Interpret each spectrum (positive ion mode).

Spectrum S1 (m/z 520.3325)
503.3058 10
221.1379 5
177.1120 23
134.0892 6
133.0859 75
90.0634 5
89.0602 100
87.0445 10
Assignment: Putatively undecaethylene glycol (C22H46O12, [M+NH4]+): OCCOCCOCCOCCOCCOCCOCCOCCOCCOCCOCCO. Elutes at 143 s.
Peak assignments: 87.0445 C4H7O2+; 89.0602 C4H9O2+; 177.1120 C8H17O4+; 221.1379 C10H21O5+; 503.3058 C22H47O12+

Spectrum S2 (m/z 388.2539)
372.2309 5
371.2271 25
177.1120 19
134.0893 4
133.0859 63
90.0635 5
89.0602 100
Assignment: Octaethylene glycol, OCCOCCOCCOCCOCCOCCOCCOCCO; C16H34O9, [M+NH4]+. No standard was run. Estimated probability 0.90. Elutes at 121 s.
Peak assignments: 89.0602 C4H9O2+; 177.1120 C8H17O4+; 371.2271 C16H35O9+
Possible structures for C16H34O9 [M+NH4]+ (probability): Octaethylene glycol, OCCOCCOCCOCCOCCOCCOCCOCCO (0.90); something else (0.10)

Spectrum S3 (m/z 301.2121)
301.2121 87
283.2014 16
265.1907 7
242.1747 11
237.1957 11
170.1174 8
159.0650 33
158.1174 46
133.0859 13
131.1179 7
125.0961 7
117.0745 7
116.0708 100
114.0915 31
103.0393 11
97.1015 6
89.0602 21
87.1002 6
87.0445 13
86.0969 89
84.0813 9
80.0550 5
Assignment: The ion is C15H29N2O4+. Estimated probability 0.99. Elutes at 149 s.
Peak assignments: 84.0813 C5H10N+; 86.0969 C5H12N+; 87.0445 C4H7O2+; 97.1015 C7H13+; 103.0393 C4H7O3+; 114.0915 C6H12NO+; 116.0708 C5H10NO2+; 125.0961 C8H13O+; 131.1179 C6H15N2O+; 158.1174 C8H16NO2+; 159.0650 C7H11O4+; 170.1174 C9H16NO2+; 237.1957 C14H25N2O+; 242.1747 C13H24NO3+; 265.1907 C15H25N2O2+; 283.2014 C15H27N2O3+; 301.2121 precursor

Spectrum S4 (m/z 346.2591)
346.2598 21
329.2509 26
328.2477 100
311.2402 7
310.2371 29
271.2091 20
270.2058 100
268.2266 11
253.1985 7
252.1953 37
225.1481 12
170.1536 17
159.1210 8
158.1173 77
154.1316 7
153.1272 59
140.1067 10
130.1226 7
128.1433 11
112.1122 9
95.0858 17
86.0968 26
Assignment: C18H36NO5+; most likely C18H35NO5 as [M+H]+. No structure assigned. Estimated probability 0.92. Elutes at 142 s.
Peak assignments: 86.0968 C5H12N+; 95.0858 C7H11+; 112.1122 C7H14N+; 128.1433 C8H18N+; 130.1226 C7H16NO+; 140.1067 C8H14NO+; 153.1272 C10H17O+; 158.1173 C8H16NO2+; 170.1536 C10H20NO+; 252.1953 C15H26NO2+; 268.2266 C16H30NO2+; 270.2058 C15H28NO3+; 310.2371 C18H32NO3+; 328.2477 C18H34NO4+; 346.2598 precursor
Possible structures for C18H35NO5 [M+H]+ (probability): CC1CCCC(C)(O)CCCN(C)C(C)C(O)C(C)(O)COC1=O (0.06); CC1CNC(C)C(O)C(C)(O)COC(=O)C(C)CCCC(C)(O)C1 (0.03); CCC1OC(=O)C(C)CCCC(C)(O)CCCNC(C)C(O)C1O (0.03); something else (0.88)

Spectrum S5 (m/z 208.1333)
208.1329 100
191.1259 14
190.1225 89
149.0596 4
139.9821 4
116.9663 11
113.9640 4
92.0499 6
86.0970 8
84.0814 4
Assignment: The ion is C12H18NO2+. Estimated probability 1.00. Elutes at 110 s.
Peak assignments: 84.0814 C5H10N+; 86.0970 C5H12N+; 92.0499 C6H6N+; 149.0596 C9H9O2+; 190.1225 C12H16NO+; 208.1329 precursor

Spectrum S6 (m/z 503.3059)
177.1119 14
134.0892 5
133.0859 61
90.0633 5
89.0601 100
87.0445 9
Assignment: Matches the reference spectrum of undecaethylene glycol. Formula C22H46O12, ion [M+H]+, structure OCCOCCOCCOCCOCCOCCOCCOCCOCCOCCOCCO. Elutes at 138 s.
Peak assignments: 87.0445 C4H7O2+; 89.0601 C4H9O2+; 177.1119 C8H17O4+

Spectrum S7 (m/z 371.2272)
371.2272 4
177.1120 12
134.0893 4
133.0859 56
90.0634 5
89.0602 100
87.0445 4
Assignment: The ion is C16H35O9+. Likely class: Organooxygen compounds. May be an in-source fragment. Estimated probability 0.99. Elutes at 119 s.
Peak assignments: 87.0445 C4H7O2+; 89.0602 C4H9O2+; 177.1120 C8H17O4+; 371.2272 precursor

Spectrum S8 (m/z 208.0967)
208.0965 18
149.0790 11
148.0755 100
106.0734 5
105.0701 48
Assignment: C11H14NO3+; most likely C11H13NO3 as [M+H]+. No structure assigned. Estimated probability 0.90. Elutes at 152 s.
Peak assignments: 105.0701 C8H9+; 148.0755 C9H10NO+; 208.0965 precursor
Possible structures for C11H13NO3 [M+H]+ (probability): methyl 2-oxo-2-(2-phenylethylamino)acetate, COC(=O)C(=O)NCCc1ccccc1 (0.22); 3-oxo-3-(2-phenylethylamino)propanoic acid, O=C(O)CC(=O)NCCc1ccccc1 (in silico) (0.14); something else (0.64)

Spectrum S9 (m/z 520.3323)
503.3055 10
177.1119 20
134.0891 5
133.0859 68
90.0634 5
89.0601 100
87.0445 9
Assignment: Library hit: undecaethylene glycol; C22H46O12; [M+NH4]+; OCCOCCOCCOCCOCCOCCOCCOCCOCCOCCOCCO. Elutes at 138 s.
Peak assignments: 87.0445 C4H7O2+; 89.0601 C4H9O2+; 177.1119 C8H17O4+; 503.3055 C22H47O12+

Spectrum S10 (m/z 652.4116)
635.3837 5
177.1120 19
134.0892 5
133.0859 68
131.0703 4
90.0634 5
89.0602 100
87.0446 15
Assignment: Tentative: HO-PEG14-OH (C28H58O15, [M+NH4]+), OCCOCCOCCOCCOCCOCCOCCOCCOCCOCCOCCOCCOCCOCCO, or a close isomer. Elutes at 151 s.
Peak assignments: 87.0446 C4H7O2+; 89.0602 C4H9O2+; 131.0703 C6H11O3+; 177.1120 C8H17O4+

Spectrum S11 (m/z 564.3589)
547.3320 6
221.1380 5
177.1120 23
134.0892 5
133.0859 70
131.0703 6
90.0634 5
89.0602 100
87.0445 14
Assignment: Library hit: dodecaethylene glycol; C24H50O13; [M+NH4]+; OCCOCCOCCOCCOCCOCCOCCOCCOCCOCCOCCOCCO. Elutes at 149 s.
Peak assignments: 87.0445 C4H7O2+; 89.0602 C4H9O2+; 131.0703 C6H11O3+; 177.1120 C8H17O4+; 221.1380 C10H21O5+; 547.3320 C24H51O13+

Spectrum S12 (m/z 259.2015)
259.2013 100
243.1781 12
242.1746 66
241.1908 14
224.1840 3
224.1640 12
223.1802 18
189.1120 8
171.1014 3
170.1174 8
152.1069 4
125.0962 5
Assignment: C13H27N2O3+; most likely C13H26N2O3 as [M+H]+. No structure assigned. Estimated probability 0.99. Elutes at 115 s.
Peak assignments: 125.0962 C8H13O+; 170.1174 C9H16NO2+; 171.1014 C9H15O3+; 223.1802 C13H23N2O+; 224.1640 C13H22NO2+; 241.1908 C13H25N2O2+; 242.1746 C13H24NO3+; 259.2013 precursor
Possible structures for C13H26N2O3 [M+H]+ (probability): NCCCCNC(=O)CCCCCCCC(=O)O (in silico) (0.18); something else (0.82)

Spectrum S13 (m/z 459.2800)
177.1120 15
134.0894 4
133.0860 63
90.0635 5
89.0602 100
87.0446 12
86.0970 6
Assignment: Tentative: decaethylene glycol (C20H42O11, [M+H]+), OCCOCCOCCOCCOCCOCCOCCOCCOCCOCCO, or a close isomer. Elutes at 148 s.
Peak assignments: 87.0446 C4H7O2+; 89.0602 C4H9O2+; 177.1120 C8H17O4+

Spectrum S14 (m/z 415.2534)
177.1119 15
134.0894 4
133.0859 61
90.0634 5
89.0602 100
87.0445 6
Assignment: C18H38O10, [M+H]+: Nonaethylene glycol or an isomer (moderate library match). OCCOCCOCCOCCOCCOCCOCCOCCOCCO. Elutes at 129 s.
Peak assignments: 87.0445 C4H7O2+; 89.0602 C4H9O2+; 177.1119 C8H17O4+

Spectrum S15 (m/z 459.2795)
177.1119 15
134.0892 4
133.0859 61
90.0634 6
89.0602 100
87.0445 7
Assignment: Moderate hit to decaethylene glycol, C(COCCOCCOCCOCCO)OCCOCCOCCOCCOCCO; C20H42O11 as [M+H]+. The formula is firmer than the structure. Elutes at 132 s.
Peak assignments: 87.0445 C4H7O2+; 89.0602 C4H9O2+; 177.1119 C8H17O4+

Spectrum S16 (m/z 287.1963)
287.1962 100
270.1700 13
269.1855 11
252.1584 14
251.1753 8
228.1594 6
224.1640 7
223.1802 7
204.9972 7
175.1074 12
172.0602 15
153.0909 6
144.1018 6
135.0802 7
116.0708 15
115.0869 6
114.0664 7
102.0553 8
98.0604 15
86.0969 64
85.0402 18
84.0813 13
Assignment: C14H27N2O4+; most likely C14H26N2O4 as [M+H]+. No structure assigned. Estimated probability 0.83. Elutes at 124 s.
Peak assignments: 84.0813 C5H10N+; 85.0402 C3H5N2O+; 86.0969 C5H12N+; 98.0604 C5H8NO+; 102.0553 C4H8NO2+; 115.0869 C5H11N2O+; 116.0708 C5H10NO2+; 135.0802 C9H11O+; 144.1018 C7H14NO2+; 153.0909 C9H13O2+; 172.0602 C7H10NO4+; 175.1074 C7H15N2O3+; 223.1802 C13H23N2O+; 224.1640 C13H22NO2+; 228.1594 C12H22NO3+; 251.1753 C14H23N2O2+; 269.1855 C14H25N2O3+; 270.1700 C14H24NO4+; 287.1962 precursor

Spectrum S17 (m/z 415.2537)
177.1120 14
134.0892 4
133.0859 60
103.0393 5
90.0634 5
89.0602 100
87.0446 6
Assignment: Tentative: Nonaethylene glycol (C18H38O10, [M+H]+), OCCOCCOCCOCCOCCOCCOCCOCCOCCO, or a close isomer. Elutes at 123 s.
Peak assignments: 87.0446 C4H7O2+; 89.0602 C4H9O2+; 177.1120 C8H17O4+

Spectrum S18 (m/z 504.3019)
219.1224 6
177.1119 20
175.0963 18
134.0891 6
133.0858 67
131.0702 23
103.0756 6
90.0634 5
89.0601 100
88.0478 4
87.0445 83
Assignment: C21H46NO12+; most likely C21H42O12 as [M+NH4]+. No structure assigned. Estimated probability 0.90. Elutes at 157 s.
Peak assignments: 87.0445 C4H7O2+; 89.0601 C4H9O2+; 103.0756 C5H11O2+; 131.0702 C6H11O3+; 175.0963 C8H15O4+; 177.1119 C8H17O4+; 219.1224 C10H19O5+
Possible structures for C21H42O12 [M+NH4]+ (probability): O=C(O)CCOCCOCCOCCOCCOCCOCCOCCOCCOCCO (0.13); COC(=O)COCCOCCOCCOCCOCCOCCOCCOCCOCCO (0.12); something else (0.75)

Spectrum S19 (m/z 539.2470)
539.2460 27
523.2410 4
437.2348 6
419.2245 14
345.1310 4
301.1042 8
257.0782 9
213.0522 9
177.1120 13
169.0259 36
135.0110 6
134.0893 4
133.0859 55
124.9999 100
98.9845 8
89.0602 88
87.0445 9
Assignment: C20H44O14P+; most likely C20H43O14P as [M+H]+. No structure assigned. Estimated probability 0.95. Elutes at 111 s.
Peak assignments: 87.0445 C4H7O2+; 89.0602 C4H9O2+; 98.9845 H4O4P+; 124.9999 C2H6O4P+; 169.0259 C4H10O5P+; 177.1120 C8H17O4+; 213.0522 C6H14O6P+; 257.0782 C8H18O7P+; 301.1042 C10H22O8P+; 345.1310 C12H26O9P+; 539.2460 precursor
Possible structures for C20H43O14P [M+H]+ (probability): O=P(O)(O)OCCOCCOCCOCCOCCOCCOCCOCCOCCOCCO (in silico) (0.09); O=P(O)(OCCOCCOCCOCCOCCO)OCCOCCOCCOCCOCCO (in silico) (0.08); something else (0.83)

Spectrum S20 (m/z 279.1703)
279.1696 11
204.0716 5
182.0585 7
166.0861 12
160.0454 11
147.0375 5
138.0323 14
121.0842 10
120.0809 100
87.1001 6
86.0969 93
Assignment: Tentative: H-Leu-Phe-OH (C15H22N2O3, [M+H]+), CC(C)CC(N)C(=O)NC(Cc1ccccc1)C(=O)O, or a close isomer. Could also be H-Phe-Leu-OH (CC(C)CC(NC(=O)C(N)Cc1ccccc1)C(=O)O). Elutes at 136 s.
Peak assignments: 86.0969 C5H12N+; 120.0809 C8H10N+; 166.0861 C9H12NO2+; 279.1696 precursor

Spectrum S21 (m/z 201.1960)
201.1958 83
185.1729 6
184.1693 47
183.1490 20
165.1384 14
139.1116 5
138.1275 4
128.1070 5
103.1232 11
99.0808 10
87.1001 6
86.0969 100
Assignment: Level 3: C11H24N2O | [M+H]+ | CCCCCC(=O)NCCCCCN or isomer. Elutes at 121 s.
Peak assignments: 86.0969 C5H12N+; 99.0808 C6H11O+; 103.1232 C5H15N2+; 128.1070 C7H14NO+; 184.1693 C11H22NO+; 201.1958 precursor

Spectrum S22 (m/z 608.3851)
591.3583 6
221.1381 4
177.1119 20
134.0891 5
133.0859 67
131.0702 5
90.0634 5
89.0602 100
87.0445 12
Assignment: [M+NH4]+, C26H54O14, OCCOCCOCCOCCOCCOCCOCCOCCOCCOCCOCCOCCOCCO, HO-PEG13-OH [level 2]. Elutes at 147 s.
Peak assignments: 87.0445 C4H7O2+; 89.0602 C4H9O2+; 177.1119 C8H17O4+; 221.1381 C10H21O5+

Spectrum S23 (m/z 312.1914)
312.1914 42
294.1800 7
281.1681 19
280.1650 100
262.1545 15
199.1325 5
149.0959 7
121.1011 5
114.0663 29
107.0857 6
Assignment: Best ion formula, uncertain: C15H26N3O4+. Estimated probability 0.81. Elutes at 144 s.
Peak assignments: 107.0857 C8H11+; 114.0663 C4H8N3O+; 121.1011 C9H13+; 149.0959 C10H13O+; 199.1325 C11H19O3+; 262.1545 C14H20N3O2+; 280.1650 C14H22N3O3+; 312.1914 precursor

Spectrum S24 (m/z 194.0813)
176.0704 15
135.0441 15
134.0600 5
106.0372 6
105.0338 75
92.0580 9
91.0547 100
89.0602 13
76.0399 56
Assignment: Formula C10H11NO3, ion [M+H]+. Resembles Phenylacetylglycine (O=C(O)CN=C(O)Cc1ccccc1) but not peak for peak; possibly an isomer. Elutes at 114 s.
Peak assignments: 76.0399 C2H6NO2+; 91.0547 C7H7+; 176.0704 C10H10NO2+

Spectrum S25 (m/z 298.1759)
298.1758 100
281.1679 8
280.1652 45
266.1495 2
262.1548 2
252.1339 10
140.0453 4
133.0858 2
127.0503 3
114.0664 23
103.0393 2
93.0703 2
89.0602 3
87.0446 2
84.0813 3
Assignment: Formula C14H23N3O4 ([M+H]+), rings plus double bonds: 5. No structure assigned. Elutes at 112 s.
Peak assignments: 84.0813 C5H10N+; 87.0446 C4H7O2+; 93.0703 C7H9+; 103.0393 C4H7O3+; 114.0664 C4H8N3O+; 127.0503 C5H7N2O2+; 140.0453 C5H6N3O2+; 252.1339 C12H18N3O3+; 262.1548 C14H20N3O2+; 266.1495 C13H20N3O3+; 280.1652 C14H22N3O3+; 298.1758 precursor

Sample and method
Species: Homo sapiens
Instrument: Q Exactive
Study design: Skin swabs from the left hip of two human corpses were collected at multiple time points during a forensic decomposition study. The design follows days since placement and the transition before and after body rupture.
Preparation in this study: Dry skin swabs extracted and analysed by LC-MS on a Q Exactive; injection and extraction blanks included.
Sample: time: 18 days since placement; clinical group: post rupture; material: skin swab, left hip (dry swab)
Title: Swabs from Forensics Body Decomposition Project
